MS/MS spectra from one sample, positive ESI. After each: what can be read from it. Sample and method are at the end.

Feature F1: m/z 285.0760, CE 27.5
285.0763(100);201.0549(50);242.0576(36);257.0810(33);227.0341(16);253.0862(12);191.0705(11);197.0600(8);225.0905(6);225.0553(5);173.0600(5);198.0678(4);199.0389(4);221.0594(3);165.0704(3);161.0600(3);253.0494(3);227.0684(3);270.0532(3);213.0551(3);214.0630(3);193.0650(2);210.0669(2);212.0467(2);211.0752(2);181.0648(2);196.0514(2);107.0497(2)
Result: Ion C16H13O5+, likely [M+H]+ of C16H12O5; structure open.
Fragment ions: 161.0600 C10H9O2+; 165.0704 C13H9+; 173.0600 C11H9O2+; 181.0648 C13H9O+; 193.0650 C14H9O+; 197.0600 C13H9O2+; 199.0389 C12H7O3+; 201.0549 C12H9O3+; 211.0752 C14H11O2+; 213.0551 C13H9O3+; 221.0594 C15H9O2+; 225.0553 C14H9O3+; 227.0341 C13H7O4+; 242.0576 C14H10O4+•; 253.0494 C15H9O4+; 257.0810 C15H13O4+; 285.0763 precursor

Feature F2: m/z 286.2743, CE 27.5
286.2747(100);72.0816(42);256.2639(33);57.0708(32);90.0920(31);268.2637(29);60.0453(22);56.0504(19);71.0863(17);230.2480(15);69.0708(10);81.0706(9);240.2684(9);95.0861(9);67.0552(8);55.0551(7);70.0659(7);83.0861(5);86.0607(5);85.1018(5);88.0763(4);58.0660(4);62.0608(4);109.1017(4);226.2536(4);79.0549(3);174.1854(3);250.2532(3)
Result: Composition C17H36NO2+; not identified further.
Fragment ions: 55.0551 C4H7+; 56.0504 C3H6N+; 57.0708 C4H9+; 58.0660 C3H8N+; 60.0453 C2H6NO+; 62.0608 C2H8NO+; 67.0552 C5H7+; 69.0708 C5H9+; 70.0659 C4H8N+; 71.0863 C5H11+; 72.0816 C4H10N+; 79.0549 C6H7+; 81.0706 C6H9+; 83.0861 C6H11+; 85.1018 C6H13+; 86.0607 C4H8NO+; 88.0763 C4H10NO+; 90.0920 C4H12NO+; 95.0861 C7H11+; 109.1017 C8H13+; 174.1854 C10H24NO+; 226.2536 C15H32N+; 230.2480 C14H32NO+; 240.2684 C16H34N+; 250.2532 C17H32N+; 256.2639 C16H34NO+; 268.2637 C17H34NO+; 286.2747 precursor

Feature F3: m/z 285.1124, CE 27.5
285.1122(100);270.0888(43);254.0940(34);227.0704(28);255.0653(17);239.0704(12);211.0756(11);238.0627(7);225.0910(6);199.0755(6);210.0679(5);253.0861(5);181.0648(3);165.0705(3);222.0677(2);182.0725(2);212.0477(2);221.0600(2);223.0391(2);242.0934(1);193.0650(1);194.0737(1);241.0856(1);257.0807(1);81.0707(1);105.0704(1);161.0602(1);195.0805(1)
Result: Level 3: related to the [M+H]+ ion of 2,3,5,7-tetramethoxy-9,10-dihydrophenanthrene, COc1cc2c(c(OC)c1)-c1cc(OC)c(OC)cc1CC2, with -CH4 (-16.0313 Da). Likely C17H16O4, observed as [M+H]+. The scaffold is a hypothesis.
Fragment ions: 165.0705 C13H9+; 181.0648 C13H9O+; 193.0650 C14H9O+; 195.0805 C14H11O+; 199.0755 C13H11O2+; 210.0679 C14H10O2+•; 211.0756 C14H11O2+; 221.0600 C15H9O2+; 225.0910 C15H13O2+; 227.0704 C14H11O3+; 238.0627 C15H10O3+•; 239.0704 C15H11O3+; 253.0861 C16H13O3+; 254.0940 C16H14O3+•; 255.0653 C15H11O4+; 270.0888 C16H14O4+•; 285.1122 precursor

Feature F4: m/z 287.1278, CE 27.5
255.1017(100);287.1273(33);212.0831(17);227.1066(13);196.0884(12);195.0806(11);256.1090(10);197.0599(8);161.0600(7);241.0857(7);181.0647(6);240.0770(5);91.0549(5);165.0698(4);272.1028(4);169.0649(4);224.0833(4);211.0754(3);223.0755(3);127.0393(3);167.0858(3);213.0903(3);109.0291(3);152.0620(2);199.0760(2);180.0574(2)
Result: Ion C17H19O4+, likely [M+H]+ of C17H18O4; structure open.
Fragment ions: 91.0549 C7H7+; 161.0600 C10H9O2+; 165.0698 C13H9+; 181.0647 C13H9O+; 195.0806 C14H11O+; 196.0884 C14H12O+•; 197.0599 C13H9O2+; 212.0831 C14H12O2+•; 227.1066 C15H15O2+; 241.0857 C15H13O3+; 255.1017 C16H15O3+; 287.1273 precursor

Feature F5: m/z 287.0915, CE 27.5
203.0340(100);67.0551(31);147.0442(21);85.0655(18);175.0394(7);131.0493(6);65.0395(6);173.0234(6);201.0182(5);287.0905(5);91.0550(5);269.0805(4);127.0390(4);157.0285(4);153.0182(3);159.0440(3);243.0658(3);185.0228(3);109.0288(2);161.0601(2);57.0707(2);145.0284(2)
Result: Ion C16H15O5+, likely [M+H]+ of C16H14O5; structure open.
Possible structures (probability): Heraclenin, CC1(C)OC1COc1c2occc2cc2ccc(=O)oc12 as [M+H]+, p=0.27; HY-N3480, C=C(C)C(O)COc1c2occc2cc2ccc(=O)oc12 as [M+H]+, p=0.07; Heraclenol, CC(C)(O)C(O)COc1c2occc2cc2ccc(=O)oc12 as [M+H-H2O]+, p=0.05; none of these, p=0.61
Fragment ions: 65.0395 C5H5+; 67.0551 C5H7+; 85.0655 C5H9O+; 91.0550 C7H7+; 127.0390 C6H7O3+; 131.0493 C9H7O+; 147.0442 C9H7O2+; 175.0394 C10H7O3+; 203.0340 C11H7O4+; 287.0905 precursor

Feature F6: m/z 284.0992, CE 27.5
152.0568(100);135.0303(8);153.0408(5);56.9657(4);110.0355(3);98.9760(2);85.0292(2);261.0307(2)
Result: Ion C10H14N5O5+, likely [M+H]+ of C10H13N5O5; structure open. Likely class: Purine nucleosides.
Possible structures for C10H13N5O5 [M+H]+ (probability): Guanosine, Nc1nc2c(ncn2C2OC(CO)C(O)C2O)c(=O)[nH]1, p=0.43; none of these, p=0.57
Fragment ions: 135.0303 C5H3N4O+; 152.0568 C5H6N5O+; 153.0408 C5H5N4O2+

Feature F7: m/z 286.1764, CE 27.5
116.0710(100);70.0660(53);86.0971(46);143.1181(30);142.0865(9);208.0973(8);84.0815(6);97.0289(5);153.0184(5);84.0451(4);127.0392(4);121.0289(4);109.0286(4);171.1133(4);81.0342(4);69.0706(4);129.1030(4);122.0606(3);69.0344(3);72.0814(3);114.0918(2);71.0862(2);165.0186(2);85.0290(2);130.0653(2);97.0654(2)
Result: Ion C13H24N3O4+, likely [M+H]+ of C13H23N3O4; structure open. Likely class: Carboxylic acids and derivatives.
Possible structures for C13H23N3O4 [M+H]+ (probability): Gly-Ile-Pro, CCC(C)C(NC(=O)CN)C(=O)N1CCCC1C(=O)O, p=0.46; Gly-Leu-Pro, CC(C)CC(NC(=O)CN)C(=O)N1CCCC1C(=O)O, p=0.04; none of these, p=0.50
Fragment ions: 70.0660 C4H8N+; 84.0451 C4H6NO+; 84.0815 C5H10N+; 86.0971 C5H12N+; 97.0289 C5H5O2+; 109.0286 C6H5O2+; 116.0710 C5H10NO2+; 121.0289 C7H5O2+; 127.0392 C6H7O3+; 142.0865 C7H12NO2+; 143.1181 C7H15N2O+; 153.0184 C7H5O4+; 171.1133 C8H15N2O2+; 208.0973 C11H14NO3+

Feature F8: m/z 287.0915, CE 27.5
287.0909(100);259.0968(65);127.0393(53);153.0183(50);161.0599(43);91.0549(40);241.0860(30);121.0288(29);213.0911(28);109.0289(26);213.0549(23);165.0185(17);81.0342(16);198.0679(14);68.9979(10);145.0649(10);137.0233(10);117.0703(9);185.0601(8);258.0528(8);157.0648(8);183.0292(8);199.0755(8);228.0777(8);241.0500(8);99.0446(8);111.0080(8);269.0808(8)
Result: Composition C16H15O5+; not identified further.
Fragment ions: 68.9979 C3HO2+; 81.0342 C5H5O+; 91.0549 C7H7+; 99.0446 C5H7O2+; 109.0289 C6H5O2+; 111.0080 C5H3O3+; 117.0703 C9H9+; 121.0288 C7H5O2+; 127.0393 C6H7O3+; 137.0233 C7H5O3+; 145.0649 C10H9O+; 153.0183 C7H5O4+; 157.0648 C11H9O+; 161.0599 C10H9O2+; 165.0185 C8H5O4+; 183.0292 C8H7O5+; 185.0601 C12H9O2+; 198.0679 C13H10O2+•; 199.0755 C13H11O2+; 213.0549 C13H9O3+; 213.0911 C14H13O2+; 241.0500 C14H9O4+; 241.0860 C15H13O3+; 258.0528 C14H10O5+•; 259.0968 C15H15O4+; 269.0808 C16H13O4+; 287.0909 precursor

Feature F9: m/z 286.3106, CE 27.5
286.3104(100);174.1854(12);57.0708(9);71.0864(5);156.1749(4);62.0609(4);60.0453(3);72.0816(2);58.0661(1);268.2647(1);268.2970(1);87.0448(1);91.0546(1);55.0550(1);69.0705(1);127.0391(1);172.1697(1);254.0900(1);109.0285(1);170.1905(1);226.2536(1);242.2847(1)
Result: Ion C18H40NO+, likely [M+H]+ of C18H39NO; structure open.
Fragment ions: 55.0550 C4H7+; 57.0708 C4H9+; 58.0661 C3H8N+; 60.0453 C2H6NO+; 62.0609 C2H8NO+; 69.0705 C5H9+; 71.0864 C5H11+; 72.0816 C4H10N+; 156.1749 C10H22N+; 170.1905 C11H24N+; 172.1697 C10H22NO+; 174.1854 C10H24NO+; 226.2536 C15H32N+; 242.2847 C16H36N+; 286.3104 precursor

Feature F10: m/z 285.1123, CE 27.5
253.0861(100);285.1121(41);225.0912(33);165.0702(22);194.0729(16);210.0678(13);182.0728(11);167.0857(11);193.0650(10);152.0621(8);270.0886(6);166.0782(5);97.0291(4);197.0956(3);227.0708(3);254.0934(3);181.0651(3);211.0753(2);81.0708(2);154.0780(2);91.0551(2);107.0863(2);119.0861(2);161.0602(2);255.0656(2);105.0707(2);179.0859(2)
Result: Composition C17H17O4+; not identified further.
Fragment ions: 165.0702 C13H9+; 167.0857 C13H11+; 182.0728 C13H10O+•; 193.0650 C14H9O+; 194.0729 C14H10O+•; 210.0678 C14H10O2+•; 225.0912 C15H13O2+; 253.0861 C16H13O3+; 285.1121 precursor

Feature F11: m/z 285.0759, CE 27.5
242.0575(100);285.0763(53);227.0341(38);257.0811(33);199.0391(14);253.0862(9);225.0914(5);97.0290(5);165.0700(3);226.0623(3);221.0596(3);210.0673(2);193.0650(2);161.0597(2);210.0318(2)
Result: Composition C16H13O5+; not identified further.
Fragment ions: 97.0290 C5H5O2+; 199.0391 C12H7O3+; 227.0341 C13H7O4+; 242.0575 C14H10O4+•; 257.0811 C15H13O4+; 285.0763 precursor

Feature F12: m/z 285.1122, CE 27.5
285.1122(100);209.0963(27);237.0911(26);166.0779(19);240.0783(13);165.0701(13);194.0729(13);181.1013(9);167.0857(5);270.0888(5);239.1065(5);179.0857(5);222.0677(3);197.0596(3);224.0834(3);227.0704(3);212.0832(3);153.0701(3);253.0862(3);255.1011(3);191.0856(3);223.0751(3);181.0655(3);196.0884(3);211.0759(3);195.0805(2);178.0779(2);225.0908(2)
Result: Composition C17H17O4+; not identified further.
Fragment ions: 153.0701 C12H9+; 165.0701 C13H9+; 166.0779 C13H10+•; 167.0857 C13H11+; 179.0857 C14H11+; 181.0655 C13H9O+; 181.1013 C14H13+; 191.0856 C15H11+; 194.0729 C14H10O+•; 195.0805 C14H11O+; 197.0596 C13H9O2+; 209.0963 C15H13O+; 211.0759 C14H11O2+; 212.0832 C14H12O2+•; 222.0677 C15H10O2+•; 223.0751 C15H11O2+; 224.0834 C15H12O2+•; 225.0908 C15H13O2+; 227.0704 C14H11O3+; 237.0911 C16H13O2+; 239.1065 C16H15O2+; 240.0783 C15H12O3+•; 253.0862 C16H13O3+; 270.0888 C16H14O4+•; 285.1122 precursor

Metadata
Organism listed for the study: Arundina graminifolia
Instrument: Q Exactive
Data set: Reference metabolome of Arundina graminifolia, several tissues, redundant spectra removed
